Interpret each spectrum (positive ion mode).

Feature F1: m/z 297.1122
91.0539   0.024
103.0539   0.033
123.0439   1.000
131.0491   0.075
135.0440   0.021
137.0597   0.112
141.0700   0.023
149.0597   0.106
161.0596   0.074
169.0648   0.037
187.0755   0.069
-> Ion formula C18H17O4+; adduct and structure open. Confidence 1.00. Elutes at 7.4 min.

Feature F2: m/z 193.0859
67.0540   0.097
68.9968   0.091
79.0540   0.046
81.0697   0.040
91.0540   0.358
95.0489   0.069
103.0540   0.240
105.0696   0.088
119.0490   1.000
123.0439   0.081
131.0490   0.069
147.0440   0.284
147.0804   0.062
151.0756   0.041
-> Fragments: 147.0440 C9H7O2+, 119.0490 C8H7O+, 103.0540 C8H7+, 91.0540 C7H7+, 68.9968 C3HO2+, 67.0540 C5H7+. Ion formula C11H13O3+; adduct and structure open. Confidence 1.00. Elutes at 7.6 min.

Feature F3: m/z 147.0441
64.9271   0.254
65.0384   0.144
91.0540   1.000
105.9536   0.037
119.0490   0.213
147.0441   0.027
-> Ion formula C9H7O2+; adduct and structure open. Confidence 1.00. Elutes at 7.3 min.

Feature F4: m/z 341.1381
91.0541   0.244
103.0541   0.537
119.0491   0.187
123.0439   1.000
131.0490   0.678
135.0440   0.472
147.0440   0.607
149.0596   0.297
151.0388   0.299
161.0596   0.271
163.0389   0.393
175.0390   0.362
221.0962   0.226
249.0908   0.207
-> Fragments: 147.0440 C9H7O2+, 131.0490 C9H7O+, 123.0439 C7H7O2+, 103.0541 C8H7+. Ion formula C20H21O5+; adduct and structure open. Confidence 1.00. Elutes at 7.5 min.

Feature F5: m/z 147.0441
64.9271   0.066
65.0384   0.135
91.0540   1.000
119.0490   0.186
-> Ion formula C9H7O2+; adduct and structure open. Confidence 1.00. Elutes at 7.6 min.

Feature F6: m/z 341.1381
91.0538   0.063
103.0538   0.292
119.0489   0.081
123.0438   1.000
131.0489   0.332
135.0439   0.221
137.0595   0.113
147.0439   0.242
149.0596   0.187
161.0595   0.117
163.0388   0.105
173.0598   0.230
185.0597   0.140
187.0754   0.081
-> Fragments: 131.0489 C9H7O+, 123.0438 C7H7O2+. Ion formula C20H21O5+; adduct and structure open. Confidence 1.00. Elutes at 7.4 min.

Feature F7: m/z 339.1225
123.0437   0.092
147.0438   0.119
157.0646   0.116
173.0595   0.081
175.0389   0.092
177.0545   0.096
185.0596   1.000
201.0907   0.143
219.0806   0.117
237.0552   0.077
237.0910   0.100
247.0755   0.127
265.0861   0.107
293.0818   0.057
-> Ion formula C20H19O5+; adduct and structure open. Confidence 0.99. Elutes at 7.5 min.

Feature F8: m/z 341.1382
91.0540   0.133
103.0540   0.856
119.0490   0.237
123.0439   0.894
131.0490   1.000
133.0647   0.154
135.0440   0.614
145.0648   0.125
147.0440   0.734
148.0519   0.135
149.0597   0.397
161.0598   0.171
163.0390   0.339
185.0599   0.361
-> Main product ions: 149.0597 C9H9O2+, 147.0440 C9H7O2+, 135.0440 C8H7O2+, 131.0490 C9H7O+, 123.0439 C7H7O2+, 103.0540 C8H7+. Ion formula C20H21O5+; adduct and structure open. Confidence 1.00. Elutes at 7.6 min.

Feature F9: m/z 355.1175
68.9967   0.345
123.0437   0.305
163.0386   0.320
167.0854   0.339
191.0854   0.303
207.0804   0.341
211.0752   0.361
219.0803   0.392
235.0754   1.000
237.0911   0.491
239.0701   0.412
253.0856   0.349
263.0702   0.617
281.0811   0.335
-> Likely formula C20H18O6 ([M+H]+, ion C20H19O6+). Confidence 0.92. Elutes at 7.6 min.

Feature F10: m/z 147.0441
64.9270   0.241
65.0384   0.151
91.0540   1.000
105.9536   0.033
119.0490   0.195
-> Ion formula C9H7O2+; adduct and structure open. Confidence 1.00. Elutes at 7.4 min.

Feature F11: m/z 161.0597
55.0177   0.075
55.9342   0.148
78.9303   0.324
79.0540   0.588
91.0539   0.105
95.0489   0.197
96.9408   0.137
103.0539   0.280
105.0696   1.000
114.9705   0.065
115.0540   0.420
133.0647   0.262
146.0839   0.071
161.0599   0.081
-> Ion formula C10H9O2+; adduct and structure open. Confidence 1.00. Elutes at 7.4 min.

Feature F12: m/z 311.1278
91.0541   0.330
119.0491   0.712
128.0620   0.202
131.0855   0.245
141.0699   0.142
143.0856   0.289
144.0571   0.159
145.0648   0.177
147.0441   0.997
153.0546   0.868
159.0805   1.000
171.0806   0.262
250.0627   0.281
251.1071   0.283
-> Ion formula C19H19O4+; adduct and structure open. Confidence 0.99. Elutes at 7.7 min.

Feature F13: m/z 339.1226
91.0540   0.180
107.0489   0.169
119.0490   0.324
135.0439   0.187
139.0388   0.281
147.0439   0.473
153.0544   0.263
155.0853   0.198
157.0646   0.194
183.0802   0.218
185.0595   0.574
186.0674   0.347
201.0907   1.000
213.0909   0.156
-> Ion formula C20H19O5+; adduct and structure open. Confidence 0.99. Elutes at 7.6 min.

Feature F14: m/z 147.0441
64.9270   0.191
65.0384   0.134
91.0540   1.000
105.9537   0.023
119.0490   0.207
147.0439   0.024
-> Ion formula C9H7O2+; adduct and structure open. Confidence 1.00. Elutes at 7.6 min.

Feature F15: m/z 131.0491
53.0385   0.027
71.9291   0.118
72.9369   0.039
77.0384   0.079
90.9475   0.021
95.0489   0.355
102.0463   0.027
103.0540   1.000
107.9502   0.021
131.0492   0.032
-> Fragments: 103.0540 C8H7+, 77.0384 C6H5+. Ion formula C9H7O+; adduct and structure open. Confidence 1.00. Elutes at 7.6 min.

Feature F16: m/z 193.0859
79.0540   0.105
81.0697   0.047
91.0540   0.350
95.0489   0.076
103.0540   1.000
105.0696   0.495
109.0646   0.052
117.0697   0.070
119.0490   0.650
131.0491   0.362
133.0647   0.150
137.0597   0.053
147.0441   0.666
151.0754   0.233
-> Ion formula C11H13O3+; adduct and structure open. Confidence 1.00. Elutes at 7.3 min.

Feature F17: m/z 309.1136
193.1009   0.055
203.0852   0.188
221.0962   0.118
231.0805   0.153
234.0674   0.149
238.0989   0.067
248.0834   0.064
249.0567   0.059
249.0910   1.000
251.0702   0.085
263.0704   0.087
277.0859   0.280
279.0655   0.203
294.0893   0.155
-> Assigned ions: 279.0655 C17H11O4+, 277.0859 C18H13O3+, 249.0910 C17H13O2+, 203.0852 C16H11+. Ion formula C19H17O4+; adduct and structure open. Confidence 1.00. Elutes at 7.3 min.

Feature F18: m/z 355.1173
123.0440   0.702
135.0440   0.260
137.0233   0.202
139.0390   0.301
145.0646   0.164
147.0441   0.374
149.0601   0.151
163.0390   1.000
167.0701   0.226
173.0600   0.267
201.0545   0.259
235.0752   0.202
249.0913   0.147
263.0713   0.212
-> Ion formula C20H19O6+; adduct and structure open. Confidence 0.91. Elutes at 7.5 min.

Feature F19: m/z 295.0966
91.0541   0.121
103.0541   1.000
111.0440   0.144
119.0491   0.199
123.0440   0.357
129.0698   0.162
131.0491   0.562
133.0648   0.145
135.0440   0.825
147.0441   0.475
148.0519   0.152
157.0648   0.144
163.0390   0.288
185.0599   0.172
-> Assigned ions: 163.0390 C9H7O3+, 147.0441 C9H7O2+, 135.0440 C8H7O2+, 131.0491 C9H7O+, 123.0440 C7H7O2+, 103.0541 C8H7+. Ion formula C18H15O4+; adduct and structure open. Confidence 0.99. Elutes at 7.6 min.

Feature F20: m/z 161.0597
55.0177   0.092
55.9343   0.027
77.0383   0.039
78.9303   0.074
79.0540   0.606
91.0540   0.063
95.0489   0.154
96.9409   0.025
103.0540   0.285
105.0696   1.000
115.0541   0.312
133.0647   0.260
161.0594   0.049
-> Assigned ions: 133.0647 C9H9O+, 115.0541 C9H7+, 105.0696 C8H9+, 103.0540 C8H7+, 95.0489 C6H7O+, 79.0540 C6H7+. Ion formula C10H9O2+; adduct and structure open. Confidence 1.00. Elutes at 7.6 min.

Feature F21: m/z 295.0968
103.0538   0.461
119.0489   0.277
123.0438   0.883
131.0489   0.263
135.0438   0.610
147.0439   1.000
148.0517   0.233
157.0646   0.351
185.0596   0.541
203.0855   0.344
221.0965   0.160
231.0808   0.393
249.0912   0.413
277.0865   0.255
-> Peaks explained: 185.0596 C12H9O2+, 147.0439 C9H7O2+, 135.0438 C8H7O2+, 123.0438 C7H7O2+. Ion formula C18H15O4+; adduct and structure open. Confidence 0.99. Elutes at 7.3 min.

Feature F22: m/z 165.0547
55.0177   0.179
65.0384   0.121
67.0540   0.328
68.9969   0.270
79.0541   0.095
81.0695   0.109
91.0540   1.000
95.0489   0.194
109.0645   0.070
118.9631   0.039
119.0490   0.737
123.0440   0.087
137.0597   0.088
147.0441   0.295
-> Ion formula C9H9O3+; adduct and structure open. Likely class: Cinnamic acids and derivatives. Confidence 1.00. Elutes at 7.6 min.

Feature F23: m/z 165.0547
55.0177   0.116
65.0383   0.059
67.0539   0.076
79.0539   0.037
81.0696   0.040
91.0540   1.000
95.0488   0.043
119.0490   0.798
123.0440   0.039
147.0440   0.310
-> Ion formula C9H9O3+; adduct and structure open. Likely class: Cinnamic acids and derivatives. Confidence 1.00. Elutes at 7.3 min.

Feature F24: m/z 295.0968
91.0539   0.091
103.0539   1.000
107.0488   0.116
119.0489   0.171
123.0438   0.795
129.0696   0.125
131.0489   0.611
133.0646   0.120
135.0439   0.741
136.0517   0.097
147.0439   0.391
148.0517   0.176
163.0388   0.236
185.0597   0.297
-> Main product ions: 123.0438 C7H7O2+, 103.0539 C8H7+. Ion formula C18H15O4+; adduct and structure open. Confidence 0.99. Elutes at 7.6 min.

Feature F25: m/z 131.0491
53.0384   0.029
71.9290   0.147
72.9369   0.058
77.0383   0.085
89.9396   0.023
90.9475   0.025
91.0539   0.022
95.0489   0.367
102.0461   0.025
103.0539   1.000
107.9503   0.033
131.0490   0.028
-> Ion formula C9H7O+; adduct and structure open. Confidence 1.00. May be an in-source fragment of F19. Elutes at 7.7 min.

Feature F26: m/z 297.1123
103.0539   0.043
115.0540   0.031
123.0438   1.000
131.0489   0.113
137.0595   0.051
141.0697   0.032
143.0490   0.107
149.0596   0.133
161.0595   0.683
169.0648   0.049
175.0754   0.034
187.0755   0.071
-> Fragments: 187.0755 C12H11O2+, 161.0595 C10H9O2+, 149.0596 C9H9O2+, 143.0490 C10H7O+, 131.0489 C9H7O+, 123.0438 C7H7O2+. Ion formula C18H17O4+; adduct and structure open. Confidence 1.00. Elutes at 7.8 min.

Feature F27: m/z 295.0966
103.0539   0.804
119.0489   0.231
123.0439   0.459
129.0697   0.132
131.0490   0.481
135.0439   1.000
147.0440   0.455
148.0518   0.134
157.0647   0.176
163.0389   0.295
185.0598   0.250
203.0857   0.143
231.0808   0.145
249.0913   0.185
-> Ion formula C18H15O4+; adduct and structure open. Confidence 0.99. Elutes at 7.5 min.

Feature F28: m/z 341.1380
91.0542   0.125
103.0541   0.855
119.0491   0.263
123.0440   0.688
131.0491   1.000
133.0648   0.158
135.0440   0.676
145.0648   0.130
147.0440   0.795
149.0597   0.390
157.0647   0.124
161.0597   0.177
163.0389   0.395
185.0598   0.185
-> Ion formula C20H21O5+; adduct and structure open. Confidence 1.00. Elutes at 7.7 min.

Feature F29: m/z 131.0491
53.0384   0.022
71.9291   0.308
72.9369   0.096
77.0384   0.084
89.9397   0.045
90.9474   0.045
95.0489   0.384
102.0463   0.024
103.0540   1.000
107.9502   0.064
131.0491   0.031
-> Ion formula C9H7O+; adduct and structure open. Confidence 1.00. Elutes at 7.5 min.

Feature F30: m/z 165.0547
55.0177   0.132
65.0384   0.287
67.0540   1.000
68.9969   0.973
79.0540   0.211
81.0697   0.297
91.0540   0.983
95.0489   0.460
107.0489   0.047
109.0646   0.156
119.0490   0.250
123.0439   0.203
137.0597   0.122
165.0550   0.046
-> Peaks explained: 91.0540 C7H7+, 68.9969 C3HO2+, 67.0540 C5H7+. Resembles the [M+H]+ spectrum of 4-Hydroxycoumarin (O=c1cc(O)oc2ccccc12, m/z 163.0390); the precursor differs by +H2. Formula C9H8O3, [M+H]+. The scaffold is a hypothesis. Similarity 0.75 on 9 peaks. Elutes at 7.7 min.

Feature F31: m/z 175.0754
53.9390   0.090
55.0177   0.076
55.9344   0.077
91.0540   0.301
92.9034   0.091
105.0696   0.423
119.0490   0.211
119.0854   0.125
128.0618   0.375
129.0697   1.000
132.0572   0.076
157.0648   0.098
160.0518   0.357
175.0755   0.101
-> Ion formula C11H11O2+; adduct and structure open. Confidence 1.00. Elutes at 7.3 min.

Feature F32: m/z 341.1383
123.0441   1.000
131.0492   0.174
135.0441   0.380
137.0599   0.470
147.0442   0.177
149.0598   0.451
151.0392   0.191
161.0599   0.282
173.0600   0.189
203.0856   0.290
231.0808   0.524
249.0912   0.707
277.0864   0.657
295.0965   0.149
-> Ion formula C20H21O5+; adduct and structure open. Confidence 0.93. Elutes at 7.3 min.

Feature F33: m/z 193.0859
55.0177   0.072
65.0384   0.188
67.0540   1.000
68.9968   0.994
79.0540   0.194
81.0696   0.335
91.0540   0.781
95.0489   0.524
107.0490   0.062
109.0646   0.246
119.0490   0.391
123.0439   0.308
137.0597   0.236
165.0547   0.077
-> Ion formula C11H13O3+; adduct and structure open. Confidence 1.00. Elutes at 7.7 min.

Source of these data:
Sample origin: Piper
MS platform: Orbitrap ID-X
Preparation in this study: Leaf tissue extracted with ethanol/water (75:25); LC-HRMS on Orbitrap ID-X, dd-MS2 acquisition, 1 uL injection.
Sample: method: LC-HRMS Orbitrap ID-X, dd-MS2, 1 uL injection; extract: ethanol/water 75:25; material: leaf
Study: Piper Plants LC-HRMS Screening
Tags: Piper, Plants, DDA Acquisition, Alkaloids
